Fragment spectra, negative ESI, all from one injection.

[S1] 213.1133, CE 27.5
{"mzs": [151.112,169.123,170.126,213.113], "intensities": [13,100,8,16], "ion": ["C10H15O- (loss of CH2O3)","C10H17O2- (loss of CO2)","","C11H17O4- (precursor)"]}
ID: Composition C11H17O4-; not identified further.

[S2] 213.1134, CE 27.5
{"mzs": [57.033,58.005,59.013,71.013,72.992,73.028,125.097,127.112,137.097,139.112,149.097,151.112,153.092,155.107,156.110,157.123,165.092,167.107,171.103,183.102,185.118,186.122,195.103,213.113], "intensities": [4,10,27,4,3,3,7,19,4,7,5,4,7,41,3,9,4,36,4,4,100,8,7,25], "ion": ["","","","","","","C8H13O- (loss of C3H4O3)","C8H15O- (loss of C3H2O3)","","C9H15O- (loss of C2H2O3)","C10H13O- (loss of CH2O2 + H2O)","","C9H13O2- (loss of C2H4O2)","C9H15O2- (loss of C2H2O2)","","C9H17O2- (loss of C2O2)","","C10H15O2- (loss of CH2O2)","","","C10H17O3- (loss of CO)","","C11H15O3- (loss of H2O)","C11H17O4- (precursor)"]}
ID: Composition C11H17O4-; not identified further.

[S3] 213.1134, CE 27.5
{"mzs": [151.112,169.123,170.126,213.113], "intensities": [13,100,8,24], "ion": ["C10H15O- (loss of CH2O3)","C10H17O2- (loss of CO2)","","C11H17O4- (precursor)"]}
ID: Composition C11H17O4-; not identified further.

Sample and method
Organism listed for the study: Macadamia ternifolia
Mass spectrometer: Q Exactive
Project: Reference metabolome of Macadamia ternifolia, several tissues, redundant spectra removed
